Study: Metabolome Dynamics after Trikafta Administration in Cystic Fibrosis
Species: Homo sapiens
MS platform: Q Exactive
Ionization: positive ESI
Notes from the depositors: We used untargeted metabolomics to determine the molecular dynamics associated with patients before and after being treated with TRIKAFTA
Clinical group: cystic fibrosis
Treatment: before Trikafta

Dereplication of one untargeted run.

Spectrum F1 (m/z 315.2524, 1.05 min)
{"Mz": [55.055, 57.070, 61.059, 67.054, 69.070, 79.054, 81.070, 83.049, 84.044, 93.070, 95.086, 97.065, 97.101, 107.085, 111.117, 121.101, 122.870, 131.086, 133.102, 139.112, 149.096, 152.057, 157.122, 203.128, 259.190, 287.694], "int": [179, 59, 52, 93, 401, 122, 334, 84, 52, 276, 168, 130, 179, 127, 86, 648, 51, 60, 45, 730, 83, 52, 84, 1000, 577, 44], "label": ["C4H7+", "C4H9+ (piece *CCCC)", "", "C5H7+", "C5H9+", "C6H7+", "C6H9+", "C5H7O+", "", "C7H9+", "C7H11+", "C6H9O+", "C7H13+", "C8H11+", "C8H15+", "C9H13+", "", "C10H11+", "", "C9H15O+", "C10H13O+", "", "C9H17O2+ (piece *CCCCC(=O)OCCCC)", "C10H19O4+", "C14H27O4+ (piece *OC(=O)CCCCCCCCC(=O)OCCCC)", ""]}
Call: Putatively Dibutyl sebacate (C18H34O4, [M+H]+): O(CCCC)C(=O)CCCCCCCCC(=O)OCCCC

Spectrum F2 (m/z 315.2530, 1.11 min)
{"Mz": [55.055, 67.054, 69.070, 79.054, 81.070, 83.049, 86.096, 92.957, 93.070, 95.085, 97.065, 97.101, 111.117, 121.101, 131.086, 139.112, 149.096, 157.122, 167.107, 185.117, 203.128, 259.191, 296.005], "int": [146, 98, 335, 83, 248, 66, 124, 35, 255, 124, 105, 195, 77, 423, 58, 510, 92, 63, 61, 81, 1000, 529, 51], "label": ["C4H7+", "C5H7+", "C5H9+", "C6H7+", "C6H9+", "C5H7O+", "", "", "C7H9+", "C7H11+", "C6H9O+", "C7H13+", "C8H15+", "C9H13+", "C10H11+", "C9H15O+", "C10H13O+", "C9H17O2+ (piece *CCCCC(=O)OCCCC)", "C10H15O2+", "C10H17O3+", "C10H19O4+", "C14H27O4+ (piece *OC(=O)CCCCCCCCC(=O)OCCCC)", ""]}
Call: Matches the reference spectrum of Dibutyl sebacate. Formula C18H34O4, ion [M+H]+, structure CCCCOC(=O)CCCCCCCCC(=O)OCCCC. Isomers are not excluded.

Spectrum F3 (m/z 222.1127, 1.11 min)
{"Mz": [58.065, 59.073, 86.097, 91.054, 118.041, 119.049, 135.044, 163.038, 178.121, 222.112], "int": [458, 65, 66, 368, 125, 553, 301, 127, 267, 1000], "label": ["C3H8N+", "", "C5H12N+", "C7H7+", "C8H6O+•", "C8H7O+", "C8H7O2+ loss of C4H9NO", "C9H7O3+ loss of C3H9N", "", "C12H16NO3+ (precursor)"]}
Call: Ion formula C12H16NO3+; adduct and structure open. Confidence 1.00.

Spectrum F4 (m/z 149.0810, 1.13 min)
{"Mz": [57.034, 75.044, 87.044, 89.940, 107.950, 121.029, 125.961, 131.070], "int": [503, 1000, 25, 37, 34, 45, 21, 23], "label": ["C3H5O+ loss of C3H8O3", "C3H7O2+ loss of C3H6O2", "", "", "", "", "", ""]}
Call: Ion formula C6H13O4+; adduct and structure open. Confidence 1.00.

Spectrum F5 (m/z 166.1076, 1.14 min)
{"Mz": [57.034, 75.044, 83.930, 103.054, 120.081, 131.070, 142.967, 149.081], "int": [231, 1000, 26, 46, 623, 215, 107, 52], "label": ["C3H5O+", "C3H7O2+ loss of C3H9NO2", "", "", "", "C6H11O3+ loss of H2O + NH3", "", "C6H13O4+ loss of NH3"]}
Call: Ion formula C6H16NO4+; adduct and structure open. Confidence 0.99.

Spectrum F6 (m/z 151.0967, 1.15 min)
{"Mz": [57.034, 59.049, 75.044, 89.060], "int": [1000, 188, 518, 197], "label": ["C3H5O+ loss of C3H10O3", "C3H7O+ loss of C3H8O3", "C3H7O2+ loss of C3H8O2", "C4H9O2+ loss of C2H6O2"]}
Call: C6H15O4+; most likely C6H14O4 as [M+H]+. No structure assigned. Confidence 0.91.
Candidates for C6H14O4 [M+H]+, with the chance of each: 3-(1-hydroxyethoxy)-3-methoxypropan-1-ol, COC(CCO)OC(C)O 6% | 2-(1-hydroxypropan-2-yloxy)propane-1,3-diol, CC(CO)OC(CO)CO 4% | something else 90%

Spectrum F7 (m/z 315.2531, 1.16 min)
{"Mz": [55.055, 57.070, 67.054, 69.070, 79.054, 81.070, 83.049, 85.064, 93.070, 95.085, 97.065, 97.101, 107.085, 111.117, 121.101, 132.103, 139.112, 141.999, 149.096, 157.122, 167.188, 203.128, 217.235, 259.191, 309.141], "int": [143, 46, 57, 456, 164, 279, 63, 54, 208, 147, 166, 239, 80, 118, 474, 51, 664, 50, 118, 97, 58, 1000, 51, 431, 52], "label": ["C4H7+", "C4H9+ (piece *CCCC)", "C5H7+", "C5H9+", "C6H7+", "C6H9+", "C5H7O+", "", "C7H9+", "C7H11+", "C6H9O+", "C7H13+", "C8H11+", "C8H15+", "C9H13+", "", "C9H15O+", "", "C10H13O+", "C9H17O2+ (piece *CCCCC(=O)OCCCC)", "", "C10H19O4+", "", "C14H27O4+ (piece *OC(=O)CCCCCCCCC(=O)OCCCC)", ""]}
Call: [M+H]+ of Dibutyl sebacate (C18H34O4); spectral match. CCCCOC(=O)CCCCCCCCC(=O)OCCCC Stereochemistry is not determined.

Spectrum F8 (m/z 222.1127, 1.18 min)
{"Mz": [58.065, 59.073, 64.079, 91.054, 107.049, 118.041, 119.049, 135.044, 163.039, 178.123, 222.112], "int": [582, 65, 57, 442, 94, 136, 468, 389, 178, 365, 1000], "label": ["C3H8N+", "", "", "C7H7+", "C7H7O+", "C8H6O+•", "C8H7O+", "C8H7O2+ loss of C4H9NO", "C9H7O3+ loss of C3H9N", "C11H16NO+ loss of CO2", "C12H16NO3+ (precursor)"]}
Call: Ion formula C12H16NO3+; adduct and structure open. Confidence 1.00.

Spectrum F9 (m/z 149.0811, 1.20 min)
{"Mz": [57.034, 65.039, 71.929, 75.044, 87.044, 89.940, 107.950, 121.028, 130.967], "int": [521, 20, 20, 1000, 22, 34, 24, 34, 27], "label": ["C3H5O+ loss of C3H8O3", "", "", "C3H7O2+ loss of C3H6O2", "", "", "", "", ""]}
Call: Ion formula C6H13O4+; adduct and structure open. Confidence 1.00.

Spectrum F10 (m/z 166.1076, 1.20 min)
{"Mz": [57.034, 75.044, 87.044, 103.054, 120.081, 131.070, 149.081], "int": [246, 1000, 34, 52, 550, 259, 94], "label": ["C3H5O+", "C3H7O2+ loss of C3H9NO2", "", "", "", "C6H11O3+ loss of H2O + NH3", "C6H13O4+ loss of NH3"]}
Call: Ion formula C6H16NO4+; adduct and structure open. Confidence 0.99.

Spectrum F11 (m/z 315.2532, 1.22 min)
{"Mz": [55.054, 57.070, 67.054, 69.070, 79.054, 81.070, 83.049, 93.070, 94.037, 95.086, 97.065, 97.101, 111.117, 119.086, 121.101, 130.175, 131.085, 139.112, 149.096, 157.122, 169.044, 172.095, 180.969, 185.117, 203.128, 248.786, 259.191], "int": [149, 99, 78, 518, 111, 308, 78, 206, 51, 185, 83, 198, 102, 57, 530, 44, 52, 595, 81, 80, 49, 52, 57, 63, 1000, 51, 419], "label": ["C4H7+", "C4H9+ (piece *CCCC)", "C5H7+", "C5H9+", "C6H7+", "C6H9+", "C5H7O+", "C7H9+", "", "C7H11+", "C6H9O+", "C7H13+", "C8H15+", "C9H11+", "C9H13+", "", "C10H11+", "C9H15O+", "C10H13O+", "C9H17O2+ (piece *CCCCC(=O)OCCCC)", "", "", "", "C10H17O3+", "C10H19O4+", "", "C14H27O4+ (piece *OC(=O)CCCCCCCCC(=O)OCCCC)"]}
Call: Level 2: Dibutyl sebacate | C18H34O4 | [M+H]+ | CCCCOC(=O)CCCCCCCCC(=O)OCCCC. (Lipids and lipid-like molecules > Fatty Acyls)

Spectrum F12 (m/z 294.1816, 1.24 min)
{"Mz": [56.050, 84.081, 101.107, 120.081, 129.102, 147.113, 277.155, 294.181], "int": [35, 1000, 42, 44, 164, 48, 56, 197], "label": ["", "C5H10N+", "C5H13N2+", "C8H10N+", "C6H13N2O+", "C6H15N2O2+", "C15H21N2O3+ loss of NH3", "C15H24N3O3+ (precursor)"]}
Call: Ion formula C15H24N3O3+; adduct and structure open. Class: Carboxylic acids and derivatives. Confidence 1.00.

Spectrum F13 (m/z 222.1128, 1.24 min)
{"Mz": [51.026, 58.065, 59.073, 91.054, 107.049, 118.041, 119.049, 120.143, 135.044, 148.113, 163.039, 178.123, 222.112], "int": [38, 488, 50, 430, 72, 110, 519, 53, 352, 46, 181, 385, 1000], "label": ["", "C3H8N+", "", "C7H7+", "C7H7O+", "C8H6O+•", "C8H7O+", "", "C8H7O2+ loss of C4H9NO", "C10H14N+ loss of C2H2O3", "C9H7O3+ loss of C3H9N", "C11H16NO+ loss of CO2", "C12H16NO3+ (precursor)"]}
Call: Ion formula C12H16NO3+; adduct and structure open. Confidence 1.00.

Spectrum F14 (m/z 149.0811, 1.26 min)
{"Mz": [57.034, 58.944, 60.057, 61.989, 63.894, 64.067, 65.039, 71.929, 75.044, 87.044, 89.940, 105.034, 107.951, 121.028, 121.040, 125.961, 130.966], "int": [601, 41, 34, 41, 33, 37, 138, 137, 1000, 118, 407, 46, 212, 293, 87, 140, 160], "label": ["C3H5O+ loss of C3H8O3", "", "", "", "", "", "C5H5+ loss of CH8O4", "", "C3H7O2+ loss of C3H6O2", "C4H7O2+ loss of C2H6O2", "", "", "", "", "", "", ""]}
Call: Ion formula C6H13O4+; adduct and structure open. Confidence 0.99.

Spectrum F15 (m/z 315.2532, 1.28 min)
{"Mz": [52.060, 54.010, 55.055, 57.070, 67.054, 69.070, 79.054, 81.070, 83.049, 93.070, 95.085, 97.065, 97.101, 99.976, 99.983, 111.075, 111.117, 121.101, 139.112, 149.096, 157.122, 203.127, 206.010, 223.237, 259.190, 302.118], "int": [47, 36, 194, 82, 118, 319, 141, 221, 64, 317, 78, 110, 228, 43, 42, 55, 78, 579, 625, 74, 73, 1000, 51, 57, 462, 47], "label": ["", "", "C4H7+", "C4H9+ (piece *CCCC)", "C5H7+", "C5H9+", "C6H7+", "C6H9+", "C5H7O+", "C7H9+", "C7H11+", "C6H9O+", "C7H13+", "", "", "", "C8H15+", "C9H13+", "C9H15O+", "C10H13O+", "C9H17O2+ (piece *CCCCC(=O)OCCCC)", "C10H19O4+", "", "", "C14H27O4+ (piece *OC(=O)CCCCCCCCC(=O)OCCCC)", ""]}
Call: [M+H]+, C18H34O4, O=C(CCCCCCCCC(=O)OCCCC)OCCCC, Dibutyl sebacate [level 2]. Belongs to Fatty Acyls.

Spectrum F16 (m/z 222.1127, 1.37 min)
{"Mz": [58.065, 60.081, 76.047, 88.007, 91.054, 107.049, 118.041, 119.049, 135.044, 135.860, 163.039, 178.123, 209.829, 222.112], "int": [645, 73, 60, 52, 409, 102, 153, 666, 390, 49, 172, 358, 49, 1000], "label": ["C3H8N+", "C3H10N+", "", "", "C7H7+", "C7H7O+", "C8H6O+•", "C8H7O+", "C8H7O2+ loss of C4H9NO", "", "C9H7O3+ loss of C3H9N", "C11H16NO+ loss of CO2", "", "C12H16NO3+ (precursor)"]}
Call: Ion formula C12H16NO3+; adduct and structure open. Confidence 1.00.

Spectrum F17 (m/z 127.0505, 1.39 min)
{"Mz": [56.050, 71.049, 81.070, 82.028, 84.044, 109.028, 109.040, 110.024, 127.050], "int": [32, 34, 55, 25, 113, 32, 101, 291, 1000], "label": ["C3H6N+ loss of C2HNO2", "", "", "C4H4NO+ loss of CH3NO", "C4H6NO+ loss of HNCO", "", "C5H5N2O+ loss of H2O", "C5H4NO2+ loss of NH3", "C5H7N2O2+ (precursor)"]}
Call: Thymine, C5H6N2O2, [M+H]+, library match (level 2). SMILES Cc1cnc(O)nc1O. Class: Diazines.

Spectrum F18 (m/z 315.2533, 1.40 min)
{"Mz": [55.054, 57.070, 67.054, 69.070, 79.054, 81.070, 83.049, 93.070, 95.085, 97.065, 97.101, 107.086, 111.117, 121.101, 139.112, 149.060, 149.096, 168.160, 203.128, 259.190], "int": [129, 83, 113, 344, 90, 300, 73, 313, 123, 76, 151, 102, 56, 625, 505, 73, 91, 61, 1000, 580], "label": ["C4H7+", "C4H9+ (piece *CCCC)", "C5H7+", "C5H9+", "C6H7+", "C6H9+", "C5H7O+", "C7H9+", "C7H11+", "C6H9O+", "C7H13+", "C8H11+", "C8H15+", "C9H13+", "C9H15O+", "", "C10H13O+", "", "C10H19O4+", "C14H27O4+ (piece *OC(=O)CCCCCCCCC(=O)OCCCC)"]}
Call: Neutral formula C18H34O4 ([M+H]+); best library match Dibutyl sebacate, SMILES CCCCOC(=O)CCCCCCCCC(=O)OCCCC. Class: Fatty Acyls.

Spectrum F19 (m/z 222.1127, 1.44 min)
{"Mz": [58.065, 59.073, 90.047, 91.054, 107.049, 118.041, 119.049, 135.044, 163.039, 176.108, 178.123, 222.112], "int": [583, 54, 76, 412, 90, 157, 446, 347, 152, 48, 349, 1000], "label": ["C3H8N+", "", "C7H6+•", "C7H7+", "C7H7O+", "C8H6O+•", "C8H7O+", "C8H7O2+ loss of C4H9NO", "C9H7O3+ loss of C3H9N", "C11H14NO+ loss of CH2O2", "C11H16NO+ loss of CO2", "C12H16NO3+ (precursor)"]}
Call: Ion formula C12H16NO3+; adduct and structure open. Confidence 1.00.

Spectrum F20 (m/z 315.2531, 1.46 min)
{"Mz": [55.055, 57.070, 67.054, 69.070, 79.054, 81.070, 83.049, 93.070, 95.085, 97.065, 97.101, 115.086, 121.101, 131.085, 139.112, 149.060, 149.095, 185.117, 203.128, 259.190], "int": [152, 85, 83, 381, 94, 239, 56, 201, 105, 131, 133, 50, 514, 67, 536, 64, 51, 54, 1000, 376], "label": ["C4H7+", "C4H9+ (piece *CCCC)", "C5H7+", "C5H9+", "C6H7+", "C6H9+", "C5H7O+", "C7H9+", "C7H11+", "C6H9O+", "C7H13+", "", "C9H13+", "C10H11+", "C9H15O+", "", "", "C10H17O3+", "C10H19O4+", "C14H27O4+ (piece *OC(=O)CCCCCCCCC(=O)OCCCC)"]}
Call: [M+H]+, C18H34O4, CCCCOC(=O)CCCCCCCCC(=O)OCCCC, Dibutyl sebacate [level 2] No standard was run, so an isomer is possible.

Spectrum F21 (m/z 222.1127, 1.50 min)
{"Mz": [57.974, 58.065, 59.073, 91.054, 101.910, 107.049, 118.041, 119.049, 135.044, 163.040, 178.122, 210.160, 222.112], "int": [44, 515, 89, 412, 43, 57, 165, 563, 363, 129, 316, 46, 1000], "label": ["", "C3H8N+", "", "C7H7+", "", "C7H7O+", "C8H6O+•", "C8H7O+", "C8H7O2+ loss of C4H9NO", "C9H7O3+ loss of C3H9N", "C11H16NO+ loss of CO2", "", "C12H16NO3+ (precursor)"]}
Call: Ion formula C12H16NO3+; adduct and structure open. Confidence 1.00.

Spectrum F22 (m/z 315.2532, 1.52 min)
{"Mz": [55.054, 57.070, 67.054, 69.070, 79.054, 81.070, 83.049, 93.070, 95.085, 97.065, 97.101, 105.033, 121.101, 131.086, 139.112, 149.097, 203.128, 259.191], "int": [125, 62, 80, 291, 90, 225, 55, 157, 126, 91, 152, 48, 408, 67, 442, 49, 1000, 496], "label": ["C4H7+", "C4H9+ (piece *CCCC)", "C5H7+", "C5H9+", "C6H7+", "C6H9+", "C5H7O+", "C7H9+", "C7H11+", "C6H9O+", "C7H13+", "", "C9H13+", "C10H11+", "C9H15O+", "C10H13O+", "C10H19O4+", "C14H27O4+ (piece *OC(=O)CCCCCCCCC(=O)OCCCC)"]}
Call: Dibutyl sebacate, C18H34O4, [M+H]+, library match (level 2). SMILES CCCCOC(=O)CCCCCCCCC(=O)OCCCC. Class: Lipids and lipid-like molecules / Fatty Acyls.
